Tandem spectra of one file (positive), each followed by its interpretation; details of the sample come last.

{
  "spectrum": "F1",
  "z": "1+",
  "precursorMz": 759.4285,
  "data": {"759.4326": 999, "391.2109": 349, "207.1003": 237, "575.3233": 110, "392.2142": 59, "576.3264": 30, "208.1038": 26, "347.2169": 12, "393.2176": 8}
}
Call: Ion formula C40H64NaO12+; adduct and structure open. (p = 0.99). Retention time: 296 s.

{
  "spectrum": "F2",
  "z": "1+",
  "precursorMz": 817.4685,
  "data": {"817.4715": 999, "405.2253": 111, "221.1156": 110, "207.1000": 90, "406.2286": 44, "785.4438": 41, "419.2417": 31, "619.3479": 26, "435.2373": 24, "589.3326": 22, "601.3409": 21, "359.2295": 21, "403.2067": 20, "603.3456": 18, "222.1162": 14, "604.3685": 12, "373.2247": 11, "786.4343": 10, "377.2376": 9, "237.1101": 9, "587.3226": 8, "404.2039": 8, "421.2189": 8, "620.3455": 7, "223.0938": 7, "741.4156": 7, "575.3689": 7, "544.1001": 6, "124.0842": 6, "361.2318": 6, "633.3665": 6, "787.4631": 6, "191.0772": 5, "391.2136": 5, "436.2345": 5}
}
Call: Ion C43H70NaO13+, likely [M+Na]+ of C43H70O13; structure open. (p = 0.93). Retention time: 308 s.

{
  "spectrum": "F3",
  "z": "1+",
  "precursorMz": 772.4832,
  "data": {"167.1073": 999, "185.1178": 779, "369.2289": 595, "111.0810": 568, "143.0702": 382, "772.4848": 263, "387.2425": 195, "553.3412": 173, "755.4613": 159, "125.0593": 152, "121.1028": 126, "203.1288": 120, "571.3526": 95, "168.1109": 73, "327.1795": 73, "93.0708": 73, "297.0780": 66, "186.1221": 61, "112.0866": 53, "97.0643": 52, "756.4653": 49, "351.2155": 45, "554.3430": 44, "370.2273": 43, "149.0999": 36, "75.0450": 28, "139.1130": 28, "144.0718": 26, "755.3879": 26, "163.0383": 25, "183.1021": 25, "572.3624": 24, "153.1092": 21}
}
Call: Ion C40H70NO13+, likely [M+NH4]+ of C40H66O13; structure open. Likely class: Carboxylic acids and derivatives. (p = 0.96). Retention time: 249 s.
Possible structures for C40H66O13 [M+NH4]+ (probability): 19% CC(O)CC1CCC(C(C)C(=O)OC(C)CC2CCC(C(C)C(=O)OC(C)CC3CCC(C(C)C(=O)OC(C)CC4CCC(C(C)C(=O)O)O4)O3)O2)O1 (in silico); 81% something else

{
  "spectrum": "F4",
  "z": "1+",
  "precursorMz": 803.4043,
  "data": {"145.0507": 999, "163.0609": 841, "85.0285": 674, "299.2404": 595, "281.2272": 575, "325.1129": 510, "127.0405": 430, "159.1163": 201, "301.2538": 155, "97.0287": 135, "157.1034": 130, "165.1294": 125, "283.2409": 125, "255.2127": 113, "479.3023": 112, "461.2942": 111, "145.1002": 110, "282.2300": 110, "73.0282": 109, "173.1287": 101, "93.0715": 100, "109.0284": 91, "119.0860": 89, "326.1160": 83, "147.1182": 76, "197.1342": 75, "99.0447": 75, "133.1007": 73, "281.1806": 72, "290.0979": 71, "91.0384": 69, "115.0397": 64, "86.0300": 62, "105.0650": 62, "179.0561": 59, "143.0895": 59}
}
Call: Ion C39H63O17+, likely [M+H]+ of C39H62O17; structure open. Likely class: Steroids and steroid derivatives. (p = 0.94). Retention time: 196 s.

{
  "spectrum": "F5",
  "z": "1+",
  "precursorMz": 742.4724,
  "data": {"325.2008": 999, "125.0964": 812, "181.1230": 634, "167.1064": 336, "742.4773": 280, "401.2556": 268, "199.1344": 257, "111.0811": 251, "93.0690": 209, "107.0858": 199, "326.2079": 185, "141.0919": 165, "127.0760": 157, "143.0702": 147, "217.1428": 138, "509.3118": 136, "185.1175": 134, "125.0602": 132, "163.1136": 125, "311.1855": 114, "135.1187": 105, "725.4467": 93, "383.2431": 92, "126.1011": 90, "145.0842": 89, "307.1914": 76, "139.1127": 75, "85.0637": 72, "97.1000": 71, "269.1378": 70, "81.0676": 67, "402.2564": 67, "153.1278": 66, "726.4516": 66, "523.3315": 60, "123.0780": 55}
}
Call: Ion C39H68NO12+, likely [M+NH4]+ of C39H64O12; structure open. Likely class: Carboxylic acids and derivatives. (p = 0.96). Retention time: 262 s.

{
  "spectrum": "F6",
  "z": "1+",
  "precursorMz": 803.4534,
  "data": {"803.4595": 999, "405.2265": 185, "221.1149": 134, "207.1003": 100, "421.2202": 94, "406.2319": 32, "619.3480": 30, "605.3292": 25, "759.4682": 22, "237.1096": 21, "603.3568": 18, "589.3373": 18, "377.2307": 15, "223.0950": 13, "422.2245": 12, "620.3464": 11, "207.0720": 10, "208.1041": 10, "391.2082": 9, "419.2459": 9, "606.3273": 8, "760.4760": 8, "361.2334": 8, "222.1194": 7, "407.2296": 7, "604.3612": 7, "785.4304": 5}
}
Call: Ion C42H68NaO13+, likely [M+Na]+ of C42H68O13; structure open. Likely class: Macrolides and analogues. (p = 0.99). Retention time: 282 s.

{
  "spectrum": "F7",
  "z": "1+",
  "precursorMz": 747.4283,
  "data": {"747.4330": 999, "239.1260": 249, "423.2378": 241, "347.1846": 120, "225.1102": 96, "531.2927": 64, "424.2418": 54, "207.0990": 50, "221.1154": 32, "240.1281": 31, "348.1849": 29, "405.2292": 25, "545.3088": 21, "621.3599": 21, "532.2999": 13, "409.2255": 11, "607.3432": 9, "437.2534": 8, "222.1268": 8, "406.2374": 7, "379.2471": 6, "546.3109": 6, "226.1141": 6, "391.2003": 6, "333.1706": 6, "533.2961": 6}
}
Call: Ion C39H64NaO12+, likely [M+Na]+ of C39H64O12; structure open. Likely class: Carboxylic acids and derivatives. (p = 0.93). Retention time: 262 s.

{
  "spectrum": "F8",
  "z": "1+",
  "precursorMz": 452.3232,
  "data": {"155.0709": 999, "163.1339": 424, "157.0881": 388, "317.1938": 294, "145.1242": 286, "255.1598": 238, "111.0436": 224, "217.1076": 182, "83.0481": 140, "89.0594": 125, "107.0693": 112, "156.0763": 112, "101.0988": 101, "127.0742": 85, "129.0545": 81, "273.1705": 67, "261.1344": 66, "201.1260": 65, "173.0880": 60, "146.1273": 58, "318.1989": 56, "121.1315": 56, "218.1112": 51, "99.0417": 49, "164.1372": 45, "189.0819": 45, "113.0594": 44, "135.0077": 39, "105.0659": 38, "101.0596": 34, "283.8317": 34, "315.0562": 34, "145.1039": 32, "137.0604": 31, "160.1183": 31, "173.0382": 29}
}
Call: Ion formula C22H46NO8+; adduct and structure open. (p = 1.00). Retention time: 237 s.

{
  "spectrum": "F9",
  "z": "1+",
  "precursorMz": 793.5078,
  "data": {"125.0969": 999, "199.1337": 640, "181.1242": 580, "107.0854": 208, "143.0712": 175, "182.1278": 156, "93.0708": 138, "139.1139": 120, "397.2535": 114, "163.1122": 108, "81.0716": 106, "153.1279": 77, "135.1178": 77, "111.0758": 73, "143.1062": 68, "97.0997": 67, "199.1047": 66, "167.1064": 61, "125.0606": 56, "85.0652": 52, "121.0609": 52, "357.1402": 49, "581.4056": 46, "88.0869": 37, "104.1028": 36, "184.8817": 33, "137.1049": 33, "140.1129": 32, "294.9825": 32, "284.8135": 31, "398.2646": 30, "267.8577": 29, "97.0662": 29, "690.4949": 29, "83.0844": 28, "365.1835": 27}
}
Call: Ion C44H73O12+, likely [M+H]+ of C44H72O12; structure open. (p = 0.94). Retention time: 330 s.
Possible structures (probability): 30% Tetranactin, CCC1CC2CCC(O2)C(C)C(=O)OC(CC)CC2CCC(O2)C(C)C(=O)OC(CC)CC2CCC(O2)C(C)C(=O)OC(CC)CC2CCC(O2)C(C)C(=O)O1 as [M+H]+; 10% CCC1CC2CCC(O2)C(C)C(=O)OC(C(C)C)CC2CCC(O2)C(C)C(=O)OC(CC)CC2CCC(O2)C(C)C(=O)OC(C)CC2CCC(O2)C(C)C(=O)O1 as [M+H]+; 7% CCC1CC2CCC(O2)C(C)C(=O)OC(C)CC2CCC(O2)C(C)C(=O)OC(C(C)C)CC2CCC(O2)C(C)C(=O)OC(CC)CC2CCC(O2)C(C)C(=O)O1 as [M+H]+; 3% Antifungal macrolide, CCC1CC2CCC(O2)C(C)C(=O)OC(CC)CC2CCC(O2)C(C)C(=O)O1 as [2M+H]+; 50% something else

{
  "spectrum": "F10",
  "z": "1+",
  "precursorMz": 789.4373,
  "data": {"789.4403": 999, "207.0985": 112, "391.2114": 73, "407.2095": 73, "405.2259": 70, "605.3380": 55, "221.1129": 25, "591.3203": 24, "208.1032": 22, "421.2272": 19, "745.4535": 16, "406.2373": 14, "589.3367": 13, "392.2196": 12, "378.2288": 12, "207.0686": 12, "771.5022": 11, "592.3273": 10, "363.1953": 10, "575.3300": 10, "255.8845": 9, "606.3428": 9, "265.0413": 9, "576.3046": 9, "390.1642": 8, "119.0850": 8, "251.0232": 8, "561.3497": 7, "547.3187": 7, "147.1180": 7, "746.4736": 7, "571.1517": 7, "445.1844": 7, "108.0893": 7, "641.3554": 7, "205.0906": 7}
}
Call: Ion C41H66NaO13+, likely [M+Na]+ of C41H66O13; structure open. (p = 0.94). Retention time: 275 s.

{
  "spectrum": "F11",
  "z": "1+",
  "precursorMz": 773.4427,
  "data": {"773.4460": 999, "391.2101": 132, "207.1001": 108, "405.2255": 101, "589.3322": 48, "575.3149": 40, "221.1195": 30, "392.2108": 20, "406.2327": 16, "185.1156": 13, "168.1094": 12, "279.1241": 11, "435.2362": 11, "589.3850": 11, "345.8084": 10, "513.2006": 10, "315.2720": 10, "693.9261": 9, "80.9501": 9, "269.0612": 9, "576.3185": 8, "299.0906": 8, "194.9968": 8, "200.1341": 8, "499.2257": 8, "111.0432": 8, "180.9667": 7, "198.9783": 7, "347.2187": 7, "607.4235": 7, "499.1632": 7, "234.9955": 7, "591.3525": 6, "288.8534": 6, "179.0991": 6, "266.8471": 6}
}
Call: C41H66O12, seen as [M+Na]+; assigned to Monactin, CCC1CC2CCC(O2)C(C)C(=O)OC(C)CC2CCC(O2)C(C)C(=O)OC(C)CC2CCC(O2)C(C)C(=O)OC(C)CC2CCC(O2)C(C)C(=O)O1. Likely class: Macrolides and analogues. (p = 0.94). Retention time: 316 s.
Possible structures for C41H66O12 [M+Na]+ (probability): 94% Monactin, CCC1CC2CCC(O2)C(C)C(=O)OC(C)CC2CCC(O2)C(C)C(=O)OC(C)CC2CCC(O2)C(C)C(=O)OC(C)CC2CCC(O2)C(C)C(=O)O1; 6% something else

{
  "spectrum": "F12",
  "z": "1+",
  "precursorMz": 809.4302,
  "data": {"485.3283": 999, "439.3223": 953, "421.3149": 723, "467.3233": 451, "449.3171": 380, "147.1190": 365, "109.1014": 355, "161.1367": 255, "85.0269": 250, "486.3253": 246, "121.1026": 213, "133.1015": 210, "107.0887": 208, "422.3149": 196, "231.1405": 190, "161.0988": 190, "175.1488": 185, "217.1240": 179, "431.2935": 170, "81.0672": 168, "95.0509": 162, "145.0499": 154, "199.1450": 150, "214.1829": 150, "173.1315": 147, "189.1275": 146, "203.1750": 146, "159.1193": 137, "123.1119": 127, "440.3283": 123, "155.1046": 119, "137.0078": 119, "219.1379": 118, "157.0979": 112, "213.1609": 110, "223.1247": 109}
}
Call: Ion formula C42H65O15+; adduct and structure open. (p = 0.95). Retention time: 195 s.

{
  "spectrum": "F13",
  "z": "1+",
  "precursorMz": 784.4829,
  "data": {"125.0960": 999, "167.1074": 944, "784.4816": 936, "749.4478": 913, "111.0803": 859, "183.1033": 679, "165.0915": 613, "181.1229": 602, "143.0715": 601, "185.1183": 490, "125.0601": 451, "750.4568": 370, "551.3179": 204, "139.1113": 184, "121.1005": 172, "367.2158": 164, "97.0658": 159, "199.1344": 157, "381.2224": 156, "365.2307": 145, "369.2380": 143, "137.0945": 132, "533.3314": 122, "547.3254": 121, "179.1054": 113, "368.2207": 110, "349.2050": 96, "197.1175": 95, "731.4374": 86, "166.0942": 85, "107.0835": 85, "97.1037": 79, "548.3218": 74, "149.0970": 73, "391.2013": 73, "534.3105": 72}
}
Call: Ion C41H70NO13+, likely [M+NH4]+ of C41H66O13; structure open. (p = 0.98). Retention time: 279 s.

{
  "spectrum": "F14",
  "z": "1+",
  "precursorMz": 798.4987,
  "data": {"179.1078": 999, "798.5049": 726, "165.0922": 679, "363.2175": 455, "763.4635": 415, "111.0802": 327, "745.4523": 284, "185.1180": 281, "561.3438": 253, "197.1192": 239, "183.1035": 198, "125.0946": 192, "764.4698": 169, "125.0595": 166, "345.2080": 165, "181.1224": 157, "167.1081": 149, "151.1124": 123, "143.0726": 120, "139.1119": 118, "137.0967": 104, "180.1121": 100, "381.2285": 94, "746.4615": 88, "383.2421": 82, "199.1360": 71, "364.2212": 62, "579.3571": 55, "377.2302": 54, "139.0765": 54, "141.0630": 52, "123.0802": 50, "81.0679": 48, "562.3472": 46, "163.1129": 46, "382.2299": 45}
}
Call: Ion C42H72NO13+, likely [M+NH4]+ of C42H68O13; structure open. (p = 0.91). Retention time: 283 s.

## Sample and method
Instrument: Maxis II HD Bruker q-TOF
Run type: standard
Dataset: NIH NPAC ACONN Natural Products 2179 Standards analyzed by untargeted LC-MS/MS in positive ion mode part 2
